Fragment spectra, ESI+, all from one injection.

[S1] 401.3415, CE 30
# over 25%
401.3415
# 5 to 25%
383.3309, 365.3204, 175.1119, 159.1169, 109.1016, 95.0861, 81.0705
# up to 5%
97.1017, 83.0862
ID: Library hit: 7-Oxocholesterol; C27H44O2; [M+H]+; C1CC2C3C(=O)C=C4CC(O)CCC4(C)C3CCC2(C)C1C(C)CCCC(C)C. (Lipids and lipid-like molecules / Steroids and steroid derivatives). Eluted at 11.8 min.
Peak assignments: 401.3415: C27H45O2+ (precursor); 383.3309: C27H43O+ loss of H2O; 365.3204: C27H41+ loss of 2 H2O; 175.1119: C12H15O+; 159.1169: C12H15+; 109.1016: C8H13+; 95.0861: C7H11+; 83.0862: C6H11+; 81.0705: C6H9+

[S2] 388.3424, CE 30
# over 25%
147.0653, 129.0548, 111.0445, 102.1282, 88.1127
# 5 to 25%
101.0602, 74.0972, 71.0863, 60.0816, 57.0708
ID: The ion is C22H46NO4+. Likely class: Fatty Acyls. Confidence 1.00. Eluted at 11.3 min.
Peak assignments: 147.0653: C6H11O4+; 129.0548: C6H9O3+; 111.0445: C6H7O2+; 101.0602: C5H9O2+; 71.0863: C5H11+; 57.0708: C4H9+

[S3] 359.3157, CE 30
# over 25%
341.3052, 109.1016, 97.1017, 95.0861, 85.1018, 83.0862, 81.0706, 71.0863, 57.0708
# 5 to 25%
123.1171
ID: MG 18:0, C21H42O4, [M+H]+ (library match). Belongs to monoacylglycerol. Eluted at 11.8 min.
Peak assignments: 341.3052: C21H41O3+ loss of H2O; 123.1171: C9H15+; 109.1016: C8H13+; 97.1017: C7H13+; 95.0861: C7H11+; 85.1018: C6H13+; 83.0862: C6H11+; 81.0706: C6H9+; 71.0863: C5H11+; 57.0708: C4H9+

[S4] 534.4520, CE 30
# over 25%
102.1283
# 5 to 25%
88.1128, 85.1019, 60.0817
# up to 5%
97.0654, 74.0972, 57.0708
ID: Level 4: C33H60NO4+. Eluted at 13.9 min.
Peak assignments: 102.1283: C6H16N+; 88.1128: C5H14N+; 85.1019: C6H13+; 74.0972: C4H12N+; 60.0817: C3H10N+

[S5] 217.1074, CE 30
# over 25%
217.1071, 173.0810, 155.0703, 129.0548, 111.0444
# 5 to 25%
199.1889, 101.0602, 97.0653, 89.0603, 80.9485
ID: The ion is C10H17O5+. Confidence 0.99. Eluted at 12.2 min.
Peak assignments: 217.1071: C10H17O5+ (precursor); 173.0810: C8H13O4+ loss of C2H4O; 155.0703: C8H11O3+ loss of C2H6O2; 129.0548: C6H9O3+ loss of C4H8O2; 111.0444: C6H7O2+; 101.0602: C5H9O2+; 97.0653: C6H9O+; 89.0603: C4H9O2+

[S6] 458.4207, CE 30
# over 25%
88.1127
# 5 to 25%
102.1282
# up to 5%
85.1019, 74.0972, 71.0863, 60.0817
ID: Ion formula probably C27H56NO4+. Confidence 0.71. Eluted at 11.3 min.
Peak assignments: 71.0863: C5H11+

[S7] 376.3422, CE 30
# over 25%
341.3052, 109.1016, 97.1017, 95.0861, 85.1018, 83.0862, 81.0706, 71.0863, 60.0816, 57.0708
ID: The ion is C21H46NO4+. Likely class: Glycerolipids. Confidence 1.00. Eluted at 11.8 min.
Peak assignments: 341.3052: C21H41O3+ loss of H2O + NH3; 109.1016: C8H13+; 97.1017: C7H13+; 95.0861: C7H11+; 85.1018: C6H13+; 83.0862: C6H11+; 81.0706: C6H9+; 71.0863: C5H11+; 57.0708: C4H9+

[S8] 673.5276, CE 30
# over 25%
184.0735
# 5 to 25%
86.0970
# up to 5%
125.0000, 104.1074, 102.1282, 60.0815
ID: Fragments are those of a sphingomyelin. Mass fits SM 32:2;O2, C37H73N2O6P, as [M+H]+. Eluted at 14.5 min.
Peak assignments: 184.0735: C5H15NO4P+; 86.0970: C5H12N+

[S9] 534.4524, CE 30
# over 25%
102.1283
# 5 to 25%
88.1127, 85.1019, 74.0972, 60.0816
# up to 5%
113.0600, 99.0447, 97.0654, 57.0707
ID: The ion is best explained as C33H60NO4+. Eluted at 13.4 min.
Peak assignments: 102.1283: C6H16N+; 88.1127: C5H14N+; 85.1019: C6H13+; 74.0972: C4H12N+; 60.0816: C3H10N+

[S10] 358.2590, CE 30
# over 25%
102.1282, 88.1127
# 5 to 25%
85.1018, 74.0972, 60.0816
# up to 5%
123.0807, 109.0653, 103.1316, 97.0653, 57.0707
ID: Ion formula probably C19H36NO5+. Confidence 0.79. Eluted at 13.8 min.
Peak assignments: 102.1282: C6H16N+; 88.1127: C5H14N+; 85.1018: C6H13+; 74.0972: C4H12N+; 60.0816: C3H10N+

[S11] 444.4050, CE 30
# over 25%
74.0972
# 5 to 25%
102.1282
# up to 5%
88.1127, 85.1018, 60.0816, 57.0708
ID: Ion formula probably C26H54NO4+. Confidence 0.73. Eluted at 11.3 min.

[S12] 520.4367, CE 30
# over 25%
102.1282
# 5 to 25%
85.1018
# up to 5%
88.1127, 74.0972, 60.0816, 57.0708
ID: Formula only (level 4): ion C32H58NO4+; adduct uncertain. Eluted at 12.9 min.
Peak assignments: 102.1282: C6H16N+; 85.1018: C6H13+

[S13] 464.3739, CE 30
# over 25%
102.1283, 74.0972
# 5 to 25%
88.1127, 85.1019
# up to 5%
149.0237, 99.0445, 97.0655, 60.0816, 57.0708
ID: Ion formula probably C28H50NO4+. Confidence 0.78. Eluted at 10.9 min.
Peak assignments: 102.1283: C6H16N+; 88.1127: C5H14N+; 85.1019: C6H13+; 74.0972: C4H12N+; 57.0708: C4H9+

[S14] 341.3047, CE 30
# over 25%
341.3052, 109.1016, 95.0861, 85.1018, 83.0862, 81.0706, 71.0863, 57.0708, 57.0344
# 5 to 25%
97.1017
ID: Lipid MG 18:0 (C21H42O4, [M+H-H2O]+); chains and positions are not fixed. Confidence 0.92. Eluted at 11.8 min.
Peak assignments: 341.3052: C21H41O3+ (precursor); 109.1016: C8H13+; 97.1017: C7H13+; 95.0861: C7H11+; 85.1018: C6H13+; 83.0862: C6H11+; 81.0706: C6H9+; 71.0863: C5H11+; 57.0708: C4H9+; 57.0344: C3H5O+

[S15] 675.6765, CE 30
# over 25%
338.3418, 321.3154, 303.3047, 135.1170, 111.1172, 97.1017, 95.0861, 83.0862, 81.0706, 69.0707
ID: The ion is C44H87N2O2+. Likely class: Fatty Acyls. Confidence 0.99. Eluted at 13.6 min.
Peak assignments: 338.3418: C22H44NO+; 321.3154: C22H41O+; 303.3047: C22H39+; 135.1170: C10H15+; 111.1172: C8H15+; 97.1017: C7H13+; 95.0861: C7H11+; 83.0862: C6H11+; 81.0706: C6H9+; 69.0707: C5H9+

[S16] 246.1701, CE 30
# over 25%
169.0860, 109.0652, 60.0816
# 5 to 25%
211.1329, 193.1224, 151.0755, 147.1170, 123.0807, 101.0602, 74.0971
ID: The ion is C12H24NO4+. Confidence 0.99. Eluted at 12.4 min.
Peak assignments: 211.1329: C12H19O3+ loss of H2O + NH3; 193.1224: C12H17O2+ loss of 2 H2O + NH3; 169.0860: C9H13O3+ loss of C3H11NO; 151.0755: C9H11O2+ loss of C3H13NO2; 147.1170: C11H15+ loss of CH9NO4; 123.0807: C8H11O+; 109.0652: C7H9O+; 101.0602: C5H9O2+

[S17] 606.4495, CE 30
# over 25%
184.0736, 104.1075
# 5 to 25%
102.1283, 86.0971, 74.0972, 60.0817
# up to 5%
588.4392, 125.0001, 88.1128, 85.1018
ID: LPC 24:1, C32H64NO7P, [M+H]+; lysophosphatidylcholine by its class-specific fragments. Eluted at 14.0 min.
Peak assignments: 184.0736: C5H15NO4P+; 104.1075: C5H14NO+; 102.1283: C6H16N+; 88.1128: C5H14N+; 86.0971: C5H12N+; 74.0972: C4H12N+; 60.0817: C3H10N+

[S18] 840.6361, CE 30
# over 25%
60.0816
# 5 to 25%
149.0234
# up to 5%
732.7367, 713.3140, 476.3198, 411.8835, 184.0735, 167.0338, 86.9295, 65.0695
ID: No confident match or formula. Eluted at 11.1 min.

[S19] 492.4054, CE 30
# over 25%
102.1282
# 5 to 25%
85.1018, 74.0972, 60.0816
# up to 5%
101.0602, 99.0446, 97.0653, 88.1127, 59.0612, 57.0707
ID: Ion formula probably C30H54NO4+. Confidence 0.81. Eluted at 10.7 min.
Peak assignments: 85.1018: C6H13+

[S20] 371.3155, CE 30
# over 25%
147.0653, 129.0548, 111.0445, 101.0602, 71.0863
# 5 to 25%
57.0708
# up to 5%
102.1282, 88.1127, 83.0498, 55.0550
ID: Level 2: Di(2-ethylhexyl) adipate | C22H42O4 | [M+H]+ | C(CCC(=O)OCC(CC)CCCC)CC(=O)OCC(CC)CCCC. Compound class: Fatty Acyls. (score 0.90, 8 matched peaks). Eluted at 11.3 min.
Peak assignments: 147.0653: C6H11O4+; 129.0548: C6H9O3+; 111.0445: C6H7O2+; 101.0602: C5H9O2+; 83.0498: C5H7O+; 71.0863: C5H11+; 57.0708: C4H9+ from *CCCC; 55.0550: C4H7+

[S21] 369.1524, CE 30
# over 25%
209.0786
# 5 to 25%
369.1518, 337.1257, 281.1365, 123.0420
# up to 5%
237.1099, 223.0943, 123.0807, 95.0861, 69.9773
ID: Ion C16H26NaO8+, likely [M+Na]+ of C16H26O8; structure open. Confidence 0.98. Eluted at 10.7 min.
Peak assignments: 369.1518: C16H26NaO8+ (precursor); 337.1257: C15H22NaO7+ loss of CH4O; 281.1365: C13H22NaO5+ loss of C3H4O3; 209.0786: C9H14NaO4+; 123.0420: C5H8NaO2+

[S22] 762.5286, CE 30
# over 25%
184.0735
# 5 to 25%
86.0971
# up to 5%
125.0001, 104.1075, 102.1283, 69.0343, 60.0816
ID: Ion C40H77NO10P+, likely [M+H]+ of C40H76NO10P; structure open. Likely class: Glycerophospholipids. Confidence 0.96. Eluted at 14.0 min.
Peak assignments: 184.0735: C5H15NO4P+; 86.0971: C5H12N+

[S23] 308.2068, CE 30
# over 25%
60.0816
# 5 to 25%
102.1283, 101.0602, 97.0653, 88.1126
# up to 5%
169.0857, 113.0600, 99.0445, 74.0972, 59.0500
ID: The ion is C14H30NO6+. Confidence 0.99. Eluted at 14.2 min.
Peak assignments: 102.1283: C6H16N+; 101.0602: C5H9O2+; 99.0445: C5H7O2+; 97.0653: C6H9O+; 88.1126: C5H14N+; 60.0816: C3H10N+

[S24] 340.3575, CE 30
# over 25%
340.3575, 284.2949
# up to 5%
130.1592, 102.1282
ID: The ion is C22H46NO+. Confidence 0.98. Eluted at 14.0 min.
Peak assignments: 340.3575: C22H46NO+ (precursor); 284.2949: C18H38NO+ loss of C4H8; 102.1282: C6H16N+

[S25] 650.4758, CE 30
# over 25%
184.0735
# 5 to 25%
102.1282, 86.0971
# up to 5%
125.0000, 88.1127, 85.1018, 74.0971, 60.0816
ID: PC 26:0, C34H68NO8P, [M+H]+; phosphatidylcholine by its class-specific fragments. Sum composition; the individual chains are not resolved. Eluted at 14.6 min.
Peak assignments: 184.0735: C5H15NO4P+; 102.1282: C6H16N+; 88.1127: C5H14N+; 86.0971: C5H12N+; 60.0816: C3H10N+

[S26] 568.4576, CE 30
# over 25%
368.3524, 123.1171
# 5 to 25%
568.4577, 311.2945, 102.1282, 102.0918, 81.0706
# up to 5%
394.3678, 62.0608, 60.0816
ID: The ion is C33H62NO6+. Likely class: Fatty Acyls. Confidence 0.99. Eluted at 14.4 min.
Peak assignments: 568.4577: C33H62NO6+ (precursor); 394.3678: C25H48NO2+; 368.3524: C23H46NO2+; 311.2945: C20H39O2+; 123.1171: C9H15+; 102.1282: C6H16N+; 102.0918: C5H12NO+; 81.0706: C6H9+

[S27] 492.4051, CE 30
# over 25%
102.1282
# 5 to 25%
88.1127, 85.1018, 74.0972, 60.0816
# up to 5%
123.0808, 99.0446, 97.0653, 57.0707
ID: Ion formula probably C30H54NO4+. Confidence 0.81. Eluted at 11.7 min.
Peak assignments: 85.1018: C6H13+

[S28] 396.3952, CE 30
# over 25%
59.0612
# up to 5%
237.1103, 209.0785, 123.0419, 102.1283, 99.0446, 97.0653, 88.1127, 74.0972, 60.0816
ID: The ion is C24H50N3O+. This ion alone may not settle the call. Confidence 0.91. Eluted at 13.6 min.
Peak assignments: 102.1283: C6H16N+; 74.0972: C4H12N+; 60.0816: C3H10N+; 59.0612: C2H7N2+

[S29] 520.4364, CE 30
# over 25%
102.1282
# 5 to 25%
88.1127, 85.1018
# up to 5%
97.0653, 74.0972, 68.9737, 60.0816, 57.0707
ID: Formula only (level 4): ion C32H58NO4+; adduct uncertain. Eluted at 12.4 min.
Peak assignments: 102.1282: C6H16N+; 88.1127: C5H14N+; 85.1018: C6H13+; 74.0972: C4H12N+; 60.0816: C3H10N+

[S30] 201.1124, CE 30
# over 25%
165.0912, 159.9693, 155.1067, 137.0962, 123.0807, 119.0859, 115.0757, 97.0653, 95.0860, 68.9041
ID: The ion is C10H17O4+. Confidence 0.99. Eluted at 9.9 min.
Peak assignments: 165.0912: C10H13O2+ loss of 2 H2O; 155.1067: C9H15O2+ loss of CH2O2; 137.0962: C9H13O+ loss of CH2O2 + H2O; 123.0807: C8H11O+ loss of C2H6O3; 119.0859: C9H11+ loss of CH6O4; 115.0757: C6H11O2+ loss of C4H6O2; 97.0653: C6H9O+; 95.0860: C7H11+

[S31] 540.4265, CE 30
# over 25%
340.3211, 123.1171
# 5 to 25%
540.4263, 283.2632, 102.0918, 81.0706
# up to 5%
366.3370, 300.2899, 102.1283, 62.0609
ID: The ion is C31H58NO6+. Likely class: Fatty Acyls. Confidence 0.99. Eluted at 11.3 min.
Peak assignments: 540.4263: C31H58NO6+ (precursor); 366.3370: C23H44NO2+; 340.3211: C21H42NO2+; 283.2632: C18H35O2+; 123.1171: C9H15+; 102.0918: C5H12NO+; 81.0706: C6H9+

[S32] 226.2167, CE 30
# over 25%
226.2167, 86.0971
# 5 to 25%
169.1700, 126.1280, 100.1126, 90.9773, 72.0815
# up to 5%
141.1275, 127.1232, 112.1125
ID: The ion is C14H28NO+. Confidence 0.99. Eluted at 14.4 min.
Peak assignments: 226.2167: C14H28NO+ (precursor); 141.1275: C9H17O+ loss of C5H11N; 126.1280: C8H16N+; 112.1125: C7H14N+; 100.1126: C6H14N+; 86.0971: C5H12N+; 72.0815: C4H10N+

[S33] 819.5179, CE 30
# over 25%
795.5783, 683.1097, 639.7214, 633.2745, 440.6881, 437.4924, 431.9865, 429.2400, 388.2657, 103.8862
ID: Unassigned. Eluted at 11.1 min.

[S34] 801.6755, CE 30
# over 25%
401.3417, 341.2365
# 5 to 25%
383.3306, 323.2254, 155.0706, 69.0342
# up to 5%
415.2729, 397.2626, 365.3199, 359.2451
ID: The ion is C54H89O4+. Likely class: Steroids and steroid derivatives. Confidence 0.96. Eluted at 11.9 min.
Peak assignments: 401.3417: C27H45O2+; 383.3306: C27H43O+; 155.0706: C8H11O3+; 69.0342: C4H5O+

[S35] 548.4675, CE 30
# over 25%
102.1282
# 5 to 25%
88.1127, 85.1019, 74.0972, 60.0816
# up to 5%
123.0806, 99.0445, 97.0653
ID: The ion is best explained as C34H62NO4+. Eluted at 14.1 min.
Peak assignments: 85.1019: C6H13+

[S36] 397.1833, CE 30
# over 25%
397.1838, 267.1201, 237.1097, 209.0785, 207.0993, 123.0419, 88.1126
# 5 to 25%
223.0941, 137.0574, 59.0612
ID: Ion C18H30NaO8+, likely [M+Na]+ of C18H30O8; structure open. Confidence 0.94. Eluted at 10.7 min.
Peak assignments: 397.1838: C18H30NaO8+ (precursor); 267.1201: C12H20NaO5+; 237.1097: C11H18NaO4+; 223.0941: C10H16NaO4+; 209.0785: C9H14NaO4+; 207.0993: C10H16NaO3+; 137.0574: C6H10NaO2+; 123.0419: C5H8NaO2+

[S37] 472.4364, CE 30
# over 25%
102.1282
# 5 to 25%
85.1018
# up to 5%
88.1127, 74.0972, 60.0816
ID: Ion formula probably C28H58NO4+. Likely class: Fatty Acyls. Confidence 0.88. Eluted at 11.3 min.
Peak assignments: 102.1282: C6H16N+; 85.1018: C6H13+

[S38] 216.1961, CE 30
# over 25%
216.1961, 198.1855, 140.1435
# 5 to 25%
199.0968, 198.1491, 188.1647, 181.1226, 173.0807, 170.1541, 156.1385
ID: Ion C12H26NO2+, likely [M+H]+ of C12H25NO2; structure open. Confidence 0.81. Eluted at 14.0 min.
Peak assignments: 216.1961: C12H26NO2+ (precursor); 198.1855: C12H24NO+ loss of H2O; 188.1647: C10H22NO2+ loss of C2H4; 170.1541: C10H20NO+ loss of C2H6O; 156.1385: C9H18NO+ loss of C3H8O; 140.1435: C9H18N+ loss of C3H8O2

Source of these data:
Source: Homo sapiens
MS platform: Thermo Q Exactive Orbitrap
Material: pancreatic cancer cells
Extract: methanol/MTBE/water lipid extraction (upper MTBE phase)
Strain: MiaPaCa-2
This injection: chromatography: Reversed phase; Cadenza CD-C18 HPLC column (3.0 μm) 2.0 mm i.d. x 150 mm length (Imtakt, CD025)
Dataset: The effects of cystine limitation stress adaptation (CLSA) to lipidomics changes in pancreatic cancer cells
